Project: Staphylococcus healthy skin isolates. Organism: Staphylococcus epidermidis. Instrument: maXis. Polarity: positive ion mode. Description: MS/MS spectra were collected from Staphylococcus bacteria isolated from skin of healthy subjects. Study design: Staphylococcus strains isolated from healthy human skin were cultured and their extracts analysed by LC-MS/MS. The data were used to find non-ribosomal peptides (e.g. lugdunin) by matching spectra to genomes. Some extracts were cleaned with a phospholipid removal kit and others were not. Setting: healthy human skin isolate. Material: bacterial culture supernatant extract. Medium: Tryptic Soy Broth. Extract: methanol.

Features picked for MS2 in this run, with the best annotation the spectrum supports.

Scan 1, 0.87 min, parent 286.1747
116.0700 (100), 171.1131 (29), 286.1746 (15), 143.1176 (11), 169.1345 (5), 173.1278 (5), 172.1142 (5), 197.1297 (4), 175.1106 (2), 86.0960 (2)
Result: Ion C13H24N3O4+, likely [M+H]+ of C13H23N3O4; structure open. Confidence 0.95.
Annotated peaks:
- 116.0700: C5H10NO2+ loss of C8H14N2O2
- 143.1176: C7H15N2O+ loss of C6H9NO3
- 169.1345: C9H17N2O+ loss of C4H7NO3
- 171.1131: C8H15N2O2+ loss of C5H9NO2
- 173.1278: C8H17N2O2+ loss of C5H7NO2
- 197.1297: C10H17N2O2+ loss of C3H7NO2
- 286.1746: C13H24N3O4+ precursor
Structure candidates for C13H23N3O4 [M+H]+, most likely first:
- Gly-Leu-Pro, CC(C)CC(NC(=O)CN)C(=O)N1CCCC1C(=O)O (0.14)
- Ala-Val-Pro, CC(N)C(=O)NC(C(=O)N1CCCC1C(=O)O)C(C)C (0.09)
- Gly-Ile-Pro, CCC(C)C(NC(=O)CN)C(=O)N1CCCC1C(=O)O (0.06)
- CC(C)CC(N)C(=O)NCC(=O)N1CCCC1C(=O)O (0.06)
- Val-Ala-Pro, CC(NC(=O)C(N)C(C)C)C(=O)N1CCCC1C(=O)O (0.03)
- none of these (0.62)

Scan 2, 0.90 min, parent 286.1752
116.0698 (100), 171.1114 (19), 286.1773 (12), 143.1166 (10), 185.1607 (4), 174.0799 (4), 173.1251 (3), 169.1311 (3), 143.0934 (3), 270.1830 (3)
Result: Ion C13H24N3O4+, likely [M+H]+ of C13H23N3O4; structure open. Class: Carboxylic acids and derivatives. Confidence 0.94.
Annotated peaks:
- 116.0698: C5H10NO2+ loss of C8H14N2O2
- 143.1166: C7H15N2O+ loss of C6H9NO3
- 171.1114: C8H15N2O2+ loss of C5H9NO2
- 286.1773: C13H24N3O4+ precursor
Structure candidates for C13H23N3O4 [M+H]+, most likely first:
- Gly-Leu-Pro, CC(C)CC(NC(=O)CN)C(=O)N1CCCC1C(=O)O (0.14)
- Ala-Val-Pro, CC(N)C(=O)NC(C(=O)N1CCCC1C(=O)O)C(C)C (0.09)
- Gly-Ile-Pro, CCC(C)C(NC(=O)CN)C(=O)N1CCCC1C(=O)O (0.06)
- CC(C)CC(N)C(=O)NCC(=O)N1CCCC1C(=O)O (0.06)
- Val-Ala-Pro, CC(NC(=O)C(N)C(C)C)C(=O)N1CCCC1C(=O)O (0.03)
- none of these (0.62)

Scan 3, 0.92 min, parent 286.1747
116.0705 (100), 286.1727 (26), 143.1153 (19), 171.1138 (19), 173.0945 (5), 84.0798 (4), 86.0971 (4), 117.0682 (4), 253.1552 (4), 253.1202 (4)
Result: Ion C13H24N3O4+, likely [M+H]+ of C13H23N3O4; structure open. Class: Carboxylic acids and derivatives. Confidence 0.94.
Annotated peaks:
- 84.0798: C5H10N+
- 86.0971: C5H12N+
- 116.0705: C5H10NO2+ loss of C8H14N2O2
- 171.1138: C8H15N2O2+ loss of C5H9NO2
- 286.1727: C13H24N3O4+ precursor
Structure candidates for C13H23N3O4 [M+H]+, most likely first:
- Gly-Leu-Pro, CC(C)CC(NC(=O)CN)C(=O)N1CCCC1C(=O)O (0.14)
- Ala-Val-Pro, CC(N)C(=O)NC(C(=O)N1CCCC1C(=O)O)C(C)C (0.09)
- Gly-Ile-Pro, CCC(C)C(NC(=O)CN)C(=O)N1CCCC1C(=O)O (0.06)
- CC(C)CC(N)C(=O)NCC(=O)N1CCCC1C(=O)O (0.06)
- Val-Ala-Pro, CC(NC(=O)C(N)C(C)C)C(=O)N1CCCC1C(=O)O (0.03)
- none of these (0.62)

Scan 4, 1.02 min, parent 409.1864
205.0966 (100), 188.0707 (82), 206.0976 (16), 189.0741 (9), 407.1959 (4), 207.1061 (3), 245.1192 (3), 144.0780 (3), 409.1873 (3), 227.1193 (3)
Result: The ion is C22H25N4O4+. Class: Indoles and derivatives. Confidence 0.99.
Annotated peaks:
- 188.0707: C11H10NO2+
- 205.0966: C11H13N2O2+
- 409.1873: C22H25N4O4+ precursor

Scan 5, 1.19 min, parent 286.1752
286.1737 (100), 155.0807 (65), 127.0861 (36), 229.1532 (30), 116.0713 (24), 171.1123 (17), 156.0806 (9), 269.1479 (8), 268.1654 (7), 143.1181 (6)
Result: Ion C13H24N3O4+, likely [M+H]+ of C13H23N3O4; structure open. Class: Polypeptides. Confidence 0.95.
Annotated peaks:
- 116.0713: C5H10NO2+ loss of C8H14N2O2
- 127.0861: C6H11N2O+ loss of C7H13NO3
- 143.1181: C7H15N2O+ loss of C6H9NO3
- 155.0807: C7H11N2O2+ loss of C6H13NO2
- 156.0806: C11H10N+ loss of C2H14N2O4
- 171.1123: C8H15N2O2+ loss of C5H9NO2
- 229.1532: C11H21N2O3+ loss of C2H3NO
- 268.1654: C13H22N3O3+ loss of H2O
- 269.1479: C13H21N2O4+ loss of NH3
- 286.1737: C13H24N3O4+ precursor
Structure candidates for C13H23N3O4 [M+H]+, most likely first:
- Gly-Pro-Ile, CCC(C)C(NC(=O)C1CCCN1C(=O)CN)C(=O)O (0.20)
- Gly-Pro-Leu, CC(C)CC(NC(=O)C1CCCN1C(=O)CN)C(=O)O (0.17)
- none of these (0.63)

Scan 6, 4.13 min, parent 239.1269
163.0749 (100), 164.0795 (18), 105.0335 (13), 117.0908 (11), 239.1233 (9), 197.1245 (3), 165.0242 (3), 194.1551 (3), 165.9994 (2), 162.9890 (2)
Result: Ion C13H19O4+, likely [M+H]+ of C13H18O4; structure open. Class: Benzene and substituted derivatives. Confidence 0.98.
Annotated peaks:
- 105.0335: C7H5O+ loss of C6H14O3
- 117.0908: C6H13O2+ loss of C7H6O2
- 163.0749: C10H11O2+ loss of C3H8O2
Structure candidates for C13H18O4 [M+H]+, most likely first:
- 1-(2-hydroxypropoxy)propan-2-yl benzoate, CC(O)COCC(C)OC(=O)c1ccccc1 (0.30)
- 3-(3-hydroxypropoxy)propyl benzoate, O=C(OCCCOCCCO)c1ccccc1 (0.12)
- 2-(2-hydroxypropoxy)propyl benzoate, CC(O)COC(C)COC(=O)c1ccccc1 (0.06)
- 1-(1-hydroxypropan-2-yloxy)propan-2-yl benzoate, CC(CO)OCC(C)OC(=O)c1ccccc1 (0.06)
- 2-(1-hydroxypropan-2-yloxy)propyl benzoate, CC(CO)OC(C)COC(=O)c1ccccc1 (0.03)
- none of these (0.43)

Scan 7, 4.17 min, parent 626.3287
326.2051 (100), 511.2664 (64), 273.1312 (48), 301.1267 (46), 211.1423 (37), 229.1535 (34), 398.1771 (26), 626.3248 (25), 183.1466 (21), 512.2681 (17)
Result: Ion C31H44N7O7+, likely [M+H]+ of C31H43N7O7; structure open. Class: Carboxylic acids and derivatives. Confidence 0.91.
Annotated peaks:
- 229.1535: C11H21N2O3+
- 626.3248: C31H44N7O7+ precursor

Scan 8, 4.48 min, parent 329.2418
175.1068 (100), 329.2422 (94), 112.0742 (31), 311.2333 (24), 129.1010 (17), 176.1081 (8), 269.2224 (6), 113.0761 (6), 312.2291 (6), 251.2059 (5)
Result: The ion is C17H33N2O4+. Class: Carboxylic acids and derivatives. Confidence 1.00.
Annotated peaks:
- 112.0742: C6H10NO+
- 129.1010: C6H13N2O+
- 175.1068: C7H15N2O3+ loss of C10H18O
- 269.2224: C15H29N2O2+ loss of C2H4O2
- 311.2333: C17H31N2O3+ loss of H2O
- 329.2422: C17H33N2O4+ precursor

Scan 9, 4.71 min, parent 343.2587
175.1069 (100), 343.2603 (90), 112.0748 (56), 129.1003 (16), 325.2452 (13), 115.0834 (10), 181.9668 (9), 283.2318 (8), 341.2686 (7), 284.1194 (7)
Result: Ion C18H35N2O4+, likely [M+H]+ of C18H34N2O4; structure open. Confidence 0.93.
Annotated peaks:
- 112.0748: C6H10NO+
- 129.1003: C6H13N2O+
- 175.1069: C7H15N2O3+ loss of C11H20O
- 325.2452: C18H33N2O3+ loss of H2O
- 343.2603: C18H35N2O4+ precursor
Structure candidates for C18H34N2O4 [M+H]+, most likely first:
- CCCCCCCCCCC(=O)NC(CCCNC(C)=O)C(=O)O (in silico) (0.11)
- CCCCCCCCCCC(=O)NCCCC(NC(C)=O)C(=O)O (in silico) (0.03)
- none of these (0.86)

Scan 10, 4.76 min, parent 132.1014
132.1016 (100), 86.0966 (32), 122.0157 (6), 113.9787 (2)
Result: Ion C6H14NO2+, likely [M+H]+ of C6H13NO2; structure open. Class: Carboxylic acids and derivatives. Confidence 0.95.
Annotated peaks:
- 86.0966: C5H12N+ loss of CH2O2
- 132.1016: C6H14NO2+ precursor
Structure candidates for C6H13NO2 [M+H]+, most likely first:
- Isoleucine, CCC(C)C(N)C(=O)O (0.27)
- Leucine, CC(C)CC(N)C(=O)O (0.05)
- none of these (0.68)

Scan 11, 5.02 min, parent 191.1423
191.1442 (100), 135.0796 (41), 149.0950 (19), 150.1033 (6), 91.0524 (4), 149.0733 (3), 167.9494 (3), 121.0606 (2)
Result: The ion is C13H19O+. Confidence 0.99.
Annotated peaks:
- 91.0524: C7H7+ loss of C6H12O
- 135.0796: C9H11O+ loss of C4H8
- 149.0950: C10H13O+ loss of C3H6
- 191.1442: C13H19O+ precursor

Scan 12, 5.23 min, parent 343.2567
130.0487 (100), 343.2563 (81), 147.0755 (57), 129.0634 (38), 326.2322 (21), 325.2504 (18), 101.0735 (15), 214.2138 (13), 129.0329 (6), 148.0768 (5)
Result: Ion C18H35N2O4+, likely [M+H]+ of C18H34N2O4; structure open. Class: Carboxylic acids and derivatives. Confidence 0.97.
Annotated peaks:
- 129.0329: C9H5O+
- 130.0487: C5H8NO3+
- 147.0755: C5H11N2O3+ loss of C13H24O
- 214.2138: C13H28NO+ loss of C5H7NO3
- 325.2504: C18H33N2O3+ loss of H2O
- 326.2322: C18H32NO4+ loss of NH3
- 343.2563: C18H35N2O4+ precursor

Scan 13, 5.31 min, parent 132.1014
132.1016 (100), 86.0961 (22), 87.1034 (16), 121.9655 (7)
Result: Ion C6H14NO2+, likely [M+H]+ of C6H13NO2; structure open. Class: Carboxylic acids and derivatives. Confidence 0.95.
Annotated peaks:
- 86.0961: C5H12N+ loss of CH2O2
- 132.1016: C6H14NO2+ precursor
Structure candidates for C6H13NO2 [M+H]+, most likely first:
- Isoleucine, CCC(C)C(N)C(=O)O (0.27)
- Leucine, CC(C)CC(N)C(=O)O (0.05)
- Norleucine, CCCCC(N)C(=O)O (0.03)
- none of these (0.65)

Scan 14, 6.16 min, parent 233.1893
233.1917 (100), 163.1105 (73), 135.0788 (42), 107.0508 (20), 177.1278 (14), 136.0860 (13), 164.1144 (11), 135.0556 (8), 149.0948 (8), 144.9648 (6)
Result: The ion is C16H25O+. Confidence 1.00.
Annotated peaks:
- 107.0508: C7H7O+ loss of C9H18
- 135.0788: C9H11O+ loss of C7H14
- 149.0948: C10H13O+ loss of C6H12
- 163.1105: C11H15O+ loss of C5H10
- 177.1278: C12H17O+ loss of C4H8
- 233.1917: C16H25O+ precursor

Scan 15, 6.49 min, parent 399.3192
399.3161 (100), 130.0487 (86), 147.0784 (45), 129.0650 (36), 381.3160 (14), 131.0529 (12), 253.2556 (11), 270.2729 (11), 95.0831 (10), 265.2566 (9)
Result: Ion C22H43N2O4+, likely [M+H]+ of C22H42N2O4; structure open. Class: Carboxylic acids and derivatives. Confidence 0.93.
Annotated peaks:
- 129.0650: C5H9N2O2+
- 130.0487: C5H8NO3+
- 147.0784: C10H11O+
Structure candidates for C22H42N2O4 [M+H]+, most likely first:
- 5-amino-2-(heptadecanoylamino)-5-oxopentanoic acid, CCCCCCCCCCCCCCCCC(=O)NC(CCC(N)=O)C(=O)O (in silico) (0.12)
- none of these (0.88)

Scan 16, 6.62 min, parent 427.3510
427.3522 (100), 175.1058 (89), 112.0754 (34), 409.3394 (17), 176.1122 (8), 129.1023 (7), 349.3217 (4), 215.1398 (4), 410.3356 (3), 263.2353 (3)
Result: Ion C24H47N2O4+, likely [M+H]+ of C24H46N2O4; structure open. Class: Carboxylic acids and derivatives. Confidence 0.96.
Annotated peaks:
- 112.0754: C6H10NO+
- 129.1023: C6H13N2O+
- 175.1058: C7H15N2O3+
- 215.1398: C10H19N2O3+
- 349.3217: C22H41N2O+ loss of C2H6O3
- 409.3394: C24H45N2O3+ loss of H2O
- 427.3522: C24H47N2O4+ precursor
Structure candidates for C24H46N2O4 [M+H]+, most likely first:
- CCCCCCCCCCCCCCCCC(=O)NC(CCCNC(C)=O)C(=O)O (in silico) (0.16)
- CCCCCCCCCCCCCCCCC(=O)NCCCC(NC(C)=O)C(=O)O (in silico) (0.07)
- none of these (0.77)

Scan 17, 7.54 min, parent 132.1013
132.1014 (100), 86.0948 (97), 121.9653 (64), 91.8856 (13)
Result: Ion C6H14NO2+, likely [M+H]+ of C6H13NO2; structure open. Class: Carboxylic acids and derivatives. Confidence 0.93.
Annotated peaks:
- 86.0948: C5H12N+ loss of CH2O2
- 132.1014: C6H14NO2+ precursor
Structure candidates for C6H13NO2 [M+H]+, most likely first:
- Isoleucine, CCC(C)C(N)C(=O)O (0.27)
- Leucine, CC(C)CC(N)C(=O)O (0.05)
- none of these (0.68)

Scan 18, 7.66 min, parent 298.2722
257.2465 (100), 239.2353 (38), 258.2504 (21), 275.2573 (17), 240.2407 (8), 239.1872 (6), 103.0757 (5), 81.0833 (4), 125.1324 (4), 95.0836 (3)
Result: The ion is C18H36NO2+. Confidence 0.95.
Annotated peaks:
- 103.0757: C5H11O2+ loss of C13H25N
- 125.1324: C9H17+ loss of C9H19NO2
- 239.2353: C16H31O+ loss of C2H5NO
- 257.2465: C16H33O2+ loss of C2H3N

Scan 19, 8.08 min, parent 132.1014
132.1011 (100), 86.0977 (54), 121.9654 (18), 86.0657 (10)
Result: Ion C6H14NO2+, likely [M+H]+ of C6H13NO2; structure open. Confidence 0.95.
Annotated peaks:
- 86.0977: C5H12N+ loss of CH2O2
- 132.1011: C6H14NO2+ precursor
Structure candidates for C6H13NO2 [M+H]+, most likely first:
- Isoleucine, CCC(C)C(N)C(=O)O (0.27)
- Leucine, CC(C)CC(N)C(=O)O (0.05)
- none of these (0.68)

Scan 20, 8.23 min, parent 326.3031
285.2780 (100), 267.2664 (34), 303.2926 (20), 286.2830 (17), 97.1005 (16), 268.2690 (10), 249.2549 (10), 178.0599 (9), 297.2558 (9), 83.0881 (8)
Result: The ion is C20H40NO2+. Confidence 0.95.
Annotated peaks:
- 97.1005: C7H13+
- 249.2549: C18H33+ loss of C2H7NO2
- 267.2664: C18H35O+ loss of C2H5NO
- 285.2780: C18H37O2+ loss of C2H3N
